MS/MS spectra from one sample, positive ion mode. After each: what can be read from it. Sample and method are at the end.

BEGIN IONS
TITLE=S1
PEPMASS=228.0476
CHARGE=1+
228.0480 100 C13H10NOS+ precursor
195.0677 30 C13H9NO+•
159.0269 30 C10H7S+
194.0601 25 C13H8NO+
200.0531 24 C12H10NS+
183.0681 9 C12H9NO+•
215.8702 6
165.0395 6
138.9741 6
82.8655 5
55.0602 5
END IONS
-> Composition C13H10NOS+; not identified further. RT 334 s.

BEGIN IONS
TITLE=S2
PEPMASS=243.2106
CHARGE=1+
243.2105 100 C18H27+ precursor
147.1167 17 C11H15+
95.0855 15 C7H11+
187.1479 15 C14H19+
135.1167 14 C10H15+
81.0700 13 C6H9+
149.1324 11 C11H17+
161.1324 11 C12H17+
133.1011 10 C10H13+
107.0854 9 C8H11+
121.1011 9 C9H13+
109.1011 9 C8H13+
173.1326 8 C13H17+
105.0699 7 C8H9+
END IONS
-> Composition C18H27+; not identified further. RT 343 s.

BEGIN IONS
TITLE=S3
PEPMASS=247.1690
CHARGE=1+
247.1691 100 C16H23O2+ precursor
187.1481 58 C14H19+
119.0855 42 C9H11+
133.1011 34 C10H13+
211.1482 31 C16H19+
229.1588 25 C16H21O+
105.0699 23 C8H9+
81.0700 19 C6H9+
145.1010 17 C11H13+
147.1164 16 C11H15+
185.1323 16 C14H17+
95.0856 12 C7H11+
93.0699 12 C7H9+
159.1167 12 C12H15+
END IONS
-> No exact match. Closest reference: 7-methylidene-10-oxo-4-propan-2-ylundec-5-enoic acid, C=C(C=CC(CCC(=O)O)C(C)C)CCC(C)=O ([M+H-H2O]+ 235.1693), shifted by +12.0000 (+C). Ion formula C16H23O2+. The link is tentative. RT 344 s.

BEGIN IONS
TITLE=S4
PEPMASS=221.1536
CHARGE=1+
161.1324 100 C12H17+
221.1534 64 C14H21O2+ precursor
203.1429 34 C14H19O+
107.0855 33 C8H11+
159.1168 19 C12H15+
119.0855 19 C9H11+
105.0698 18 C8H9+
185.1323 18 C14H17+
175.1481 18 C13H19+
93.0699 17 C7H9+
81.0700 16 C6H9+
133.1010 12 C10H13+
165.0909 11 C10H13O2+
95.0854 9 C7H11+
END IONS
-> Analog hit: Walleminone | C=C1CC(O)C(O)C(C)C(=O)CC2C1CC2(C)C | [M+H-H2O]+ | delta -14.0157 | -CH2. That gives C14H21O2+. The link is tentative. RT 344 s.

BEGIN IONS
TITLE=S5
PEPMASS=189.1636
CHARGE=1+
189.1636 100 C14H21+ precursor
133.1011 28 C10H13+
95.0855 27 C7H11+
107.0854 20 C8H11+
81.0700 18 C6H9+
119.0855 15 C9H11+
147.1168 15 C11H15+
93.0698 15 C7H9+
105.0698 12 C8H9+
161.1323 10 C12H17+
109.1011 10 C8H13+
121.1010 5 C9H13+
91.0541 4 C7H7+
67.0546 3 C5H7+
END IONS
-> Composition C14H21+; not identified further. RT 344 s.

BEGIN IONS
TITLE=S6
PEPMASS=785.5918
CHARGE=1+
357.2787 100 C24H37O2+
339.2683 12 C24H35O+
358.2825 11
215.1795 8 C16H23+
135.1168 7 C10H15+
161.1324 7 C12H17+
195.1380 6 C12H19O2+
81.0700 6 C6H9+
321.2581 5 C24H33+
149.1322 5 C11H17+
221.1540 5 C14H21O2+
175.1482 5 C13H19+
121.1013 4 C9H13+
109.1014 4 C8H13+
END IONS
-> Composition C48H81O8+; not identified further. RT 344 s.
Candidates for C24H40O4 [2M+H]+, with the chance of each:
30% Deoxycholic acid, CC(CCC(=O)O)C1CCC2C3CCC4CC(O)CCC4(C)C3CC(O)C12C
14% ChenoDeoxyCholic acid, CC(CCC(=O)O)C1CCC2C3C(O)CC4CC(O)CCC4(C)C3CCC12C
7% Hyodeoxycholic acid, CC(CCC(=O)O)C1CCC2C3CC(O)C4CC(O)CCC4(C)C3CCC12C
4% 1beta,3alpha-Dihydroxy-5beta-cholan-24-oic Acid, CC(CCC(=O)O)C1CCC2C3CCC4CC(O)CC(O)C4(C)C3CCC12C
4% CC(CCC(=O)O)C1CCC2C3CCC4CC(O)CCC4(C)C3C(O)CC12C
41% none of these

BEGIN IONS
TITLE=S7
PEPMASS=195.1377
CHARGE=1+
135.1167 100 C10H15+
81.0700 49 C6H9+
113.9637 45
177.1274 30 C12H17O+
93.0699 27 C7H9+
107.0855 20 C8H11+
95.0855 20 C7H11+
195.1380 18 C12H19O2+ precursor
131.9741 16
149.1324 13 C11H17+
133.1011 13 C10H13+
159.1169 13 C12H15+
135.0439 12
72.9373 8
END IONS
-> Ion C12H19O2+, likely [M+H]+ of C12H18O2; structure open. RT 346 s.

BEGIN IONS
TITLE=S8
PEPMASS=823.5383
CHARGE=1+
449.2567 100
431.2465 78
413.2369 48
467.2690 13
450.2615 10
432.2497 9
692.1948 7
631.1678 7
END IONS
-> Unassigned. RT 346 s.

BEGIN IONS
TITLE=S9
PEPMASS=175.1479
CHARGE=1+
175.1481 100 C13H19+ precursor
133.1011 31 C10H13+
119.0855 29 C9H11+
81.0700 26 C6H9+
147.1167 23 C11H15+
105.0699 18 C8H9+
93.0699 15 C7H9+
95.0855 14 C7H11+
91.0543 8 C7H7+
107.0854 5 C8H11+
79.0544 4 C6H7+
157.1013 3
67.0545 2 C5H7+
131.0853 1
END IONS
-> Composition C13H19+; not identified further. RT 346 s.

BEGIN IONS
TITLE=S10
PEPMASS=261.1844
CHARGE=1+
261.1847 100 C17H25O2+ precursor
133.1011 40 C10H13+
119.0855 31 C9H11+
201.1638 30 C15H21+
147.1165 29 C11H15+
225.1642 25 C17H21+
246.0537 23
95.0857 20 C7H11+
243.1734 20 C17H23O+
105.0700 20 C8H9+
81.0701 19 C6H9+
107.0856 18 C8H11+
121.1011 17 C9H13+
161.1322 16 C12H17+
END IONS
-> Composition C17H25O2+; not identified further. RT 346 s.

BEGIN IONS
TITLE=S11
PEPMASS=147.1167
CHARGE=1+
147.1168 100 C11H15+ precursor
105.0698 68 C8H9+
123.9643 57
119.0855 55 C9H11+
91.0542 24 C7H7+
124.0149 15
64.9276 10
105.9535 6
67.0545 5 C5H7+
106.0731 4
145.1011 4
93.0697 4 C7H9+
81.0699 3 C6H9+
55.0547 2
END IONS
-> Composition C11H15+; not identified further. RT 347 s.

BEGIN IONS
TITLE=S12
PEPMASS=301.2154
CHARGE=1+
301.2158 100 C20H29O2+ precursor
187.1483 14 C14H19+
283.2054 12 C20H27O+
93.0700 11 C7H9+
131.0854 11 C10H11+
106.0862 10
107.0853 10 C8H11+
159.1165 6 C12H15+
173.1321 6 C13H17+
145.1012 6 C11H13+
105.0700 6 C8H9+
119.0859 6 C9H11+
241.1943 5 C18H25+
133.1012 5 C10H13+
END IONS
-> Composition C20H29O2+; not identified further. RT 347 s.

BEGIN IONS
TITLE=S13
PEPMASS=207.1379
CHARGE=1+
147.1167 100 C11H15+
84.9597 48
119.0853 23 C9H11+
143.9967 18
189.1270 17 C13H17O+
93.0699 17 C7H9+
161.1320 15 C12H17+
107.0854 15 C8H11+
207.1381 14 C13H19O2+ precursor
105.0700 14 C8H9+
133.1015 8 C10H13+
145.1013 7 C11H13+
115.9641 7
102.9703 6
END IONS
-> Composition C13H19O2+; not identified further. RT 348 s.

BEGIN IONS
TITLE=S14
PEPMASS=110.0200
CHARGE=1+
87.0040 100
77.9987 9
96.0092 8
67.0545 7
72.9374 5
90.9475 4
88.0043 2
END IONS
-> No annotation. RT 359 s.

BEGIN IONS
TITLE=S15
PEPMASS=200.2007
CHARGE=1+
200.2005 100 C12H26NO+ precursor
74.0967 35 C4H12N+
88.0758 22 C4H10NO+
117.9592 8
64.9776 6
112.9464 5
END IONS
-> Ion C12H26NO+, likely [M+H]+ of C12H25NO; structure open. RT 359 s.
Candidates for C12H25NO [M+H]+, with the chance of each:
28% Dodecanamide, CCCCCCCCCCCC(N)=O
3% N,N-di(butan-2-yl)butanamide, CCCC(=O)N(C(C)CC)C(C)CC
69% none of these

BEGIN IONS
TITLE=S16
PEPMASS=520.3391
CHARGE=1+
184.0731 100 C5H15NO4P+
104.1069 92 C5H14NO+
86.0964 22 C5H12N+
520.3403 6 C26H51NO7P+ precursor
125.0001 6 C2H6O4P+
60.0813 4 C3H10N+
486.9780 3
55.0616 3
107.8504 3
END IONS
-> Lipid: LPC 18:2 (C26H50NO7P, [M+H]+). RT 362 s.

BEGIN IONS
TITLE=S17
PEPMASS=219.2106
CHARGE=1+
219.2104 100 C16H27+ precursor
135.1167 61 C10H15+
149.1319 49 C11H17+
121.1012 43 C9H13+
107.0854 41 C8H11+
93.0699 40 C7H9+
163.1475 38 C12H19+
95.0854 27 C7H11+
81.0699 26 C6H9+
109.1011 10 C8H13+
67.0546 10 C5H7+
90.9770 6
69.0700 6 C5H9+
123.1169 6 C9H15+
END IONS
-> Composition C16H27+; not identified further. RT 367 s.

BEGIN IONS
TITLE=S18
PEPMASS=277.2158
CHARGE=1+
121.1012 100 C9H13+
277.2157 90 C18H29O2+ precursor
135.1164 58 C10H15+
93.0699 52 C7H9+
107.0857 35 C8H11+
79.0544 28 C6H7+
81.0700 26 C6H9+
67.0546 14 C5H7+
147.1172 12 C11H15+
149.1331 9 C11H17+
222.1411 8
95.0855 7 C7H11+
206.8394 6
124.8822 6
END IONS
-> Composition C18H29O2+; not identified further. RT 372 s.

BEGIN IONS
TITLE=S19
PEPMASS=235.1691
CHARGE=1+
235.1686 100 C15H23O2+ precursor
179.1068 22 C11H15O2+
57.0704 19 C4H9+
156.2052 3
END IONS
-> Ion C15H23O2+, likely [M+H]+ of C15H22O2; structure open. RT 376 s.
Candidates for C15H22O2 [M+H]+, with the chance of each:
44% 3,5-Ditert-butyl-4-hydroxybenzaldehyde, CC(C)(C)c1cc(C=O)cc(C(C)(C)C)c1O
12% 3,5-Di-tert-butylsalicylaldehyde, CC(C)(C)c1cc(C=O)c(O)c(C(C)(C)C)c1
6% 6-tert-butyl-2,2-dimethyl-3,4-dihydrochromen-7-ol, CC1(C)CCc2cc(C(C)(C)C)c(O)cc2O1
38% none of these

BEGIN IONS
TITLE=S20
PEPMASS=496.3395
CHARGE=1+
184.0733 100 C5H15NO4P+
104.1070 86 C5H14NO+
86.0966 20 C5H12N+
496.3384 6 C24H51NO7P+ precursor
478.3281 5 C24H49NO6P+
125.0001 4 C2H6O4P+
412.7799 3
193.0220 3
78.9802 3
53.0181 2
END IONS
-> [M+H]+ of LPC 16:0, C24H50NO7P (rule-based lipid annotation). RT 377 s.

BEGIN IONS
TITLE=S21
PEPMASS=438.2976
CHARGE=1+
266.2838 100 C18H36N+
284.2942 48 C18H38NO+
438.2992 17 C21H45NO6P+ precursor
420.2847 16
267.2873 12
84.0808 11 C5H10N+
285.2983 8
95.0857 4 C7H11+
83.0855 3 C6H11+
364.2614 3 C18H39NO4P+
155.0103 3 C3H8O5P+
97.1016 3 C7H13+
67.0544 2
69.0701 2
END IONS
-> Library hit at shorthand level: LPE O-16:1 | C21H44NO6P | [M+H]+. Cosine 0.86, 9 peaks. RT 382 s.

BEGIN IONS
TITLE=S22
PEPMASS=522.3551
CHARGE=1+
184.0731 100 C5H15NO4P+
104.1069 79 C5H14NO+
86.0964 27 C5H12N+
185.1924 6
65.0728 6
74.0181 5
END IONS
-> lysophosphatidylcholine; LPC 18:1; C26H52NO7P; [M+H]+. RT 384 s.

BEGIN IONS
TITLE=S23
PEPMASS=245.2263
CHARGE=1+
245.2261 100 C18H29+ precursor
161.1328 29 C12H17+
133.1008 27 C10H13+
147.1165 25 C11H15+
135.1166 15 C10H15+
175.1483 15 C13H19+
95.0854 14 C7H11+
81.0702 14 C6H9+
119.0854 11 C9H11+
163.1481 10 C12H19+
91.0542 8 C7H7+
67.0544 8 C5H7+
121.1011 8 C9H13+
149.1326 7 C11H17+
END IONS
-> Composition C18H29+; not identified further. RT 385 s.

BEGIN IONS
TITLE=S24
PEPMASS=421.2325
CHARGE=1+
421.2316 100 C18H39NaO7P+ precursor
146.9817 48 C2H5NaO4P+
321.1436 42 C12H27NaO6P+
203.0435 9 C6H13NaO4P+
221.0573 9
382.0832 8
104.8769 7
END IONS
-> Ion C18H39NaO7P+, likely [M+Na]+ of C18H39O7P; structure open. RT 389 s.
Candidates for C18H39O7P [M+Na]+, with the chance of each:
17% Tri(butoxyethyl)phosphate, CCCCOCCOP(=O)(OCCOCCCC)OCCOCCCC
83% none of these

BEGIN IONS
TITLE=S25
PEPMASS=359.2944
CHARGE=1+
359.2947 100 C24H39O2+ precursor
135.1167 78 C10H15+
95.0855 66 C7H11+
149.1324 61 C11H17+
81.0700 52 C6H9+
121.1011 49 C9H13+
109.1012 42 C8H13+
107.0855 39 C8H11+
163.1482 32 C12H19+
93.0699 25 C7H9+
195.1376 17 C12H19O2+
67.0546 15 C5H7+
175.1479 15 C13H19+
123.1166 15 C9H15+
END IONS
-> Lithocholic acid, C24H40O3, [M+H-H2O]+, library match (level 2). SMILES C1CC(C(C)CCC(=O)O)C2(C)CCC3C(CCC4CC(O)CCC43C)C12. RT 404 s.

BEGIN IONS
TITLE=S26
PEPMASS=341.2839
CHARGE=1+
341.2846 100 C24H37O+ precursor
323.2730 89 C24H35+
301.1416 26
227.1791 19 C17H23+
213.1632 18 C16H21+
159.1167 17 C12H15+
107.0858 16 C8H11+
147.1164 15 C11H15+
95.0855 10 C7H11+
324.2752 9
175.1483 9 C13H19+
161.1322 9 C12H17+
135.1167 8 C10H15+
163.1481 8 C12H19+
END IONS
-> Composition C24H37O+; not identified further. RT 404 s.

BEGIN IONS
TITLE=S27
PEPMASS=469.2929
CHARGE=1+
155.0103 100 C3H8O5P+
98.9841 42 H4O4P+
229.0478 11 C6H14O7P+
173.0211 10 C3H10O6P+
97.1012 4 C7H13+
83.0859 4
69.0702 3
371.0433 3
391.9922 3
399.1583 3
169.1800 3
308.0214 3
407.0864 3
119.1542 2
END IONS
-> Lipid LPG O-16:1 (C22H45O8P, [M+H]+); chains and positions are not fixed. RT 408 s.

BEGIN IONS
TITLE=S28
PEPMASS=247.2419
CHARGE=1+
247.2421 100 C18H31+ precursor
135.1163 44 C10H15+
121.1011 40 C9H13+
149.1322 36 C11H17+
81.0701 33 C6H9+
107.0855 32 C8H11+
93.0698 32 C7H9+
95.0857 26 C7H11+
163.1481 25 C12H19+
124.0869 25
109.1012 12 C8H13+
67.0545 12 C5H7+
123.1168 8 C9H15+
69.0702 8 C5H9+
END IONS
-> Composition C18H31+; not identified further. RT 411 s.

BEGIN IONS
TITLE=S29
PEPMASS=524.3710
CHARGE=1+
184.0733 100 C5H15NO4P+
104.1071 75 C5H14NO+
86.0965 17 C5H12N+
524.3721 5 C26H55NO7P+ precursor
466.1408 5
124.9997 5 C2H6O4P+
END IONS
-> LPC 18:0, C26H54NO7P, [M+H]+; lysophosphatidylcholine by its class-specific fragments. RT 412 s.

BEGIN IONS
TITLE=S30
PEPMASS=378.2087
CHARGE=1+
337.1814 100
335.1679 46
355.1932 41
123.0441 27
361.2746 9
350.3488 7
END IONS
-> No annotation. RT 415 s.

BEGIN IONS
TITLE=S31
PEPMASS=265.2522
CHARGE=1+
265.2522 100 C18H33O+ precursor
69.0701 56 C5H9+
83.0856 52 C6H11+
81.0699 51 C6H9+
95.0855 50 C7H11+
97.1012 50 C7H13+
109.1010 36 C8H13+
135.1167 33 C10H15+
247.2423 28 C18H31+
121.1011 28 C9H13+
57.0704 23 C4H9+
149.1330 22 C11H17+
55.0548 22 C4H7+
107.0854 19 C8H11+
END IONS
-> Lipid FA 18:1 (C18H34O2, [M+H-H2O]+), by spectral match. RT 419 s.

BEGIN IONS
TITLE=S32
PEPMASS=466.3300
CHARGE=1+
294.3152 100 C20H40N+
312.3248 48
448.3172 26 C23H47NO5P+
466.3275 12 C23H49NO6P+ precursor
155.0105 8 C3H8O5P+
84.0811 7 C5H10N+
64.9778 6
79.9802 5
55.0369 5
END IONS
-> Ion C23H49NO6P+, likely [M+H]+ of C23H48NO6P; structure open. RT 420 s.

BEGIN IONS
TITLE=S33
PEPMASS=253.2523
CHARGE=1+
57.0703 100 C4H9+
71.0858 91 C5H11+
81.0699 71 C6H9+
141.1271 52 C9H17O+
109.1010 37 C8H13+
123.1166 37 C9H15+
95.0854 36 C7H11+
67.0545 26 C5H7+
253.2513 15 C17H33O+ precursor
83.0855 11 C6H11+
69.0702 10 C5H9+
97.1010 8 C7H13+
137.1318 8 C10H17+
55.0549 7 C4H7+
END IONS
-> Composition C17H33O+; not identified further. RT 428 s.

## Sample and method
Species: Rattus
Mass spectrometer: Q Exactive
Study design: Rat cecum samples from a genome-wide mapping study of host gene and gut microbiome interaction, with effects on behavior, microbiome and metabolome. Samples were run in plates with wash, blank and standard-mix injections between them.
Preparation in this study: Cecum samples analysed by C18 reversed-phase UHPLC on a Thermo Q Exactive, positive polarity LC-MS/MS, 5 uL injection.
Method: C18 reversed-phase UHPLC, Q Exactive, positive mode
Material: cecum
Project: SEED - Rat Cecum
Keywords: SEED, CMI, rat, cecum
Accession: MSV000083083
